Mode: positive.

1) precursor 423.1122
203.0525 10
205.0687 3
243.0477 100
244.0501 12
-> No confident match or formula. Elutes at 45 s.

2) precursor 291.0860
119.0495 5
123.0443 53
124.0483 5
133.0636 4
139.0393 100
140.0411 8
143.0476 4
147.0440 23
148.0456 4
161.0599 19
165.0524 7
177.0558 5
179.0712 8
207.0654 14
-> Level 2: epicatechin | C15H14O6 | [M+H]+ | Oc1cc(O)c2c(c1)OC(c1ccc(O)c(O)c1)C(O)C2 Could also be 3`,4,4`,5,7-Pentahydroxyflavan (Oc1cc(O)c2c(c1)OC(c1ccc(O)c(O)c1)CC2O). (Flavonoids). Elutes at 178 s.
Peak assignments: 207.0654 = C11H11O4+ (loss of C4H4O2); 179.0712 = C10H11O3+; 177.0558 = C10H9O3+; 161.0599 = C10H9O2+; 147.0440 = C9H7O2+; 139.0393 = C7H7O3+; 123.0443 = C7H7O2+; 119.0495 = C8H7O+

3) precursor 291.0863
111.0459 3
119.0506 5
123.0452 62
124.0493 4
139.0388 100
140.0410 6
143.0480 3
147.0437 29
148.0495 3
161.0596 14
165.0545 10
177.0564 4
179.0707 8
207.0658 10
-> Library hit: epicatechin; C15H14O6; [M+H]+; Oc1cc(O)c2c(c1)OC(c1ccc(O)c(O)c1)C(O)C2. Could also be 3`,4,4`,5,7-Pentahydroxyflavan (Oc1cc(O)c2c(c1)OC(c1ccc(O)c(O)c1)CC2O). (Phenylpropanoids and polyketides > Flavonoids). Elutes at 178 s.
Peak assignments: 207.0658 = C11H11O4+ (loss of C4H4O2); 179.0707 = C10H11O3+; 165.0545 = C9H9O3+; 161.0596 = C10H9O2+; 147.0437 = C9H7O2+; 139.0388 = C7H7O3+; 123.0452 = C7H7O2+

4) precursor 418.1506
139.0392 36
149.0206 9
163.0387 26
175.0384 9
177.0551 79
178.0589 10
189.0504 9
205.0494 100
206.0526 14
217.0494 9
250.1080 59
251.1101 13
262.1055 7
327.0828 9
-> Neutral formula C21H23NO8 ([M+H]+); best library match N-ethyl-2-pyrrolidinone substituted flavan-3-ols (three hydroxy groups on B-ring), SMILES CCN1C(=O)CCC1c1c(O)cc(O)c2c1OC(c1cc(O)c(O)c(O)c1)C(O)C2. (Flavonoids). Elutes at 197 s.
Peak assignments: 250.1080 = C13H16NO4+; 217.0494 = C12H9O4+; 205.0494 = C11H9O4+; 177.0551 = C10H9O3+; 163.0387 = C9H7O3+; 139.0392 = C7H7O3+

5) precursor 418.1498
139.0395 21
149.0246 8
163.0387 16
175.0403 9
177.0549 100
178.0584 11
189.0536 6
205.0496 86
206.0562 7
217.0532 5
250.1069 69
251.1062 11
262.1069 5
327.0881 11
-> [M+H]+, C21H23NO8, CCN1C(=O)CCC1c1c(O)cc(O)c2c1OC(c1cc(O)c(O)c(O)c1)C(O)C2, N-ethyl-2-pyrrolidinone substituted flavan-3-ols (three hydroxy groups on B-ring) [level 2]. Class: Flavonoids. Elutes at 198 s.
Peak assignments: 205.0496 = C11H9O4+; 177.0549 = C10H9O3+; 175.0403 = C10H7O3+; 163.0387 = C9H7O3+; 139.0395 = C7H7O3+

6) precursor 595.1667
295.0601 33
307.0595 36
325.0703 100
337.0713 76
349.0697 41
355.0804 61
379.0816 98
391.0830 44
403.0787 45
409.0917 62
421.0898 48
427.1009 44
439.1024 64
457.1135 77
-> C27H30O15, seen as [M+H]+. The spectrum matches Vicenin 2, O=c1cc(-c2ccc(O)cc2)oc2c(C3OC(CO)C(O)C(O)C3O)c(O)c(C3OC(CO)C(O)C(O)C3O)c(O)c12 (MSI level 2). Could also be 5,7-dihydroxy-3-(4-hydroxyphenyl)-6,8-bis[3,4,5-trihydroxy-6-(hydroxymethyl)oxan-2-yl]chromen-4-one (O=c1c(-c2ccc(O)cc2)coc2c(C3OC(CO)C(O)C(O)C3O)c(O)c(C3OC(CO)C(O)C(O)C3O)c(O)c12). (Phenylpropanoids and polyketides > Flavonoids). Elutes at 201 s.
Peak assignments: 457.1135 = C23H21O10+; 337.0713 = C19H13O6+; 325.0703 = C18H13O6+; 295.0601 = C17H11O5+

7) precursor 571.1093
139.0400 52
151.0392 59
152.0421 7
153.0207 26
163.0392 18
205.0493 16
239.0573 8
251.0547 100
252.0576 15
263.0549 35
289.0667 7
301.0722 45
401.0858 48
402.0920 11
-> Ion C27H23O14+, likely [M+H]+ of C27H22O14; structure open. Likely class: Flavonoids. Elutes at 205 s.
Peak assignments: 301.0722 = C16H13O6+; 263.0549 = C13H11O6+; 251.0547 = C12H11O6+; 205.0493 = C11H9O4+; 163.0392 = C9H7O3+; 151.0392 = C8H7O3+; 139.0400 = C7H7O3+

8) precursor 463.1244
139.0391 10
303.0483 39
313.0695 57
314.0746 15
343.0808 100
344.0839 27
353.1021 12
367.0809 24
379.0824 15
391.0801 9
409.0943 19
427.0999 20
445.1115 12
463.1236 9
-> Composition C22H23O11+; not identified further. Likely class: Flavonoids. Elutes at 233 s.
Peak assignments: 463.1236 = precursor; 409.0943 = C22H17O8+ (loss of 3 H2O); 379.0824 = C21H15O7+ (loss of CH8O4); 367.0809 = C20H15O7+ (loss of C2H8O4); 353.1021 = C20H17O6+; 343.0808 = C18H15O7+; 139.0391 = C7H7O3+

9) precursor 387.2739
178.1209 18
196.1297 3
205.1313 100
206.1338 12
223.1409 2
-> Composition C20H36N4NaO2+; not identified further. Elutes at 245 s.
Peak assignments: 205.1313 = C10H18N2NaO+; 178.1209 = C9H17NNaO+

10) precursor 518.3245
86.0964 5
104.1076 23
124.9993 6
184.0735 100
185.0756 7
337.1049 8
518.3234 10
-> [M+H]+ of LPC 18:3, C26H48NO7P (rule-based lipid annotation). Elutes at 392 s.
Peak assignments: 518.3234 = precursor; 184.0735 = C5H15NO4P+; 124.9993 = C2H6O4P+; 104.1076 = C5H14NO+; 86.0964 = C5H12N+

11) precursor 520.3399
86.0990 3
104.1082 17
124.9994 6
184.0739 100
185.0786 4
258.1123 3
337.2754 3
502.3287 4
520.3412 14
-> Fragments are those of a lysophosphatidylcholine. Mass fits LPC 18:2, C26H50NO7P, as [M+H]+. Elutes at 409 s.
Peak assignments: 520.3412 = precursor; 184.0739 = C5H15NO4P+; 124.9994 = C2H6O4P+; 104.1082 = C5H14NO+

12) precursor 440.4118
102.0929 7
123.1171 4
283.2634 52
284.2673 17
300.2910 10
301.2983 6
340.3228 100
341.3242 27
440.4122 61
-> Ion C27H54NO3+, likely [M+H]+ of C27H53NO3; structure open. Likely class: Fatty Acyls. Elutes at 464 s.
Peak assignments: 440.4122 = precursor; 340.3228 = C21H42NO2+; 300.2910 = C18H38NO2+; 283.2634 = C18H35O2+
Structure candidates for C27H53NO3 [M+H]+, most likely first: 21% CCCCCCCCCCCCCCCC(=O)OCCN1C(C)(C)CC(O)CC1(C)C (in silico); 79% other

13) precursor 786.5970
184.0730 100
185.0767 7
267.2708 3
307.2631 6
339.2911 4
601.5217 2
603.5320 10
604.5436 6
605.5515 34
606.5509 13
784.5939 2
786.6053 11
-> Composition C44H85NO8P+; not identified further. Likely class: Glycerophospholipids. Elutes at 559 s.
Peak assignments: 786.6053 = precursor; 605.5515 = C39H73O4+; 604.5436 = C35H75NO4P+; 184.0730 = C5H15NO4P+

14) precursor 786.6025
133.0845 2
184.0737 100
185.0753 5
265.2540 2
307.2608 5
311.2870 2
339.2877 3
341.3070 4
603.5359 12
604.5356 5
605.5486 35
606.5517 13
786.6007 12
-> phosphatidylcholine; PC 36:2; C44H84NO8P; [M+H]+. Elutes at 564 s.
Peak assignments: 786.6007 = precursor; 603.5359 = C39H71O4+; 184.0737 = C5H15NO4P+

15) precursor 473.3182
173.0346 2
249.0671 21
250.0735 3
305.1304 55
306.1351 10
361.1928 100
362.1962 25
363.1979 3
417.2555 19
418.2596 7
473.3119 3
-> Ion C29H46O3P+, likely [M+H]+ of C29H45O3P; structure open. Likely class: Benzene and substituted derivatives. Elutes at 586 s.
Peak assignments: 417.2555 = C25H38O3P+ (loss of C4H8); 361.1928 = C21H30O3P+; 305.1304 = C17H22O3P+; 249.0671 = C13H14O3P+
Structure candidates for C29H45O3P [M+H]+, most likely first: 25% CC(C)(C)c1ccc(OP(C)(=O)Oc2ccc(C(C)(C)C)cc2C(C)(C)C)c(C(C)(C)C)c1; 14% bis(2,4-ditert-butylphenyl) methyl phosphite, COP(Oc1ccc(C(C)(C)C)cc1C(C)(C)C)Oc1ccc(C(C)(C)C)cc1C(C)(C)C; 11% Cc1cc(C(C)(C)C)c(OP(O)Oc2ccc(C(C)(C)C)cc2C(C)(C)C)c(C(C)(C)C)c1; 50% other

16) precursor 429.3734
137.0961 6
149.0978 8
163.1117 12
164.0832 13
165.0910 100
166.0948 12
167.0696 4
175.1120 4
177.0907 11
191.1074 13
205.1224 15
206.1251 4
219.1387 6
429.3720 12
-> Composition C29H49O2+; not identified further. Likely class: Prenol lipids. Elutes at 591 s.
Peak assignments: 429.3720 = precursor; 219.1387 = C14H19O2+; 205.1224 = C13H17O2+; 191.1074 = C12H15O2+; 177.0907 = C11H13O2+; 165.0910 = C10H13O2+; 164.0832 = C10H12O2+•; 163.1117 = C11H15O+; 137.0961 = C9H13O+
Structure candidates for C29H48O2 [M+H]+, most likely first: 26% Cc1c(C)c2c(c(C)c1O)CCC(C)(C=CCC(C)CCCC(C)CCCC(C)C)O2; 74% other

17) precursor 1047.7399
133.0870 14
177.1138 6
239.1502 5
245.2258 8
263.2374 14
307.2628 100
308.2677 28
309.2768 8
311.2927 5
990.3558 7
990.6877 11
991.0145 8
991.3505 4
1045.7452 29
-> No confident match or formula. Elutes at 614 s.

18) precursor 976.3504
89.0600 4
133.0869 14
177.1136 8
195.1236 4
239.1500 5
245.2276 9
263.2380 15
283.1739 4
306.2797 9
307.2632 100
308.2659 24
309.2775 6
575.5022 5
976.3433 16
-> No annotation. Elutes at 615 s.

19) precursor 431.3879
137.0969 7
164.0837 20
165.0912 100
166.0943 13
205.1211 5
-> [M+H]+ of C29H50O2: alpha-Tocopherol, Cc1c(C)c2c(c(C)c1O)CCC(C)(CCCC(C)CCCC(C)CCCC(C)C)O2, or an isomer much like it. Likely class: Prenol lipids. Elutes at 817 s.
Peak assignments: 165.0912 = C10H13O2+; 164.0837 = C10H12O2+•; 137.0969 = C9H13O+

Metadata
Source given for the study: food metagenome
Instrument: maXis
Extract: ethanol
Method: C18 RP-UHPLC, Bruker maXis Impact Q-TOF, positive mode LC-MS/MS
Material: food and beverage
Data set: Global Foodomics dataset 3500
Keywords: food
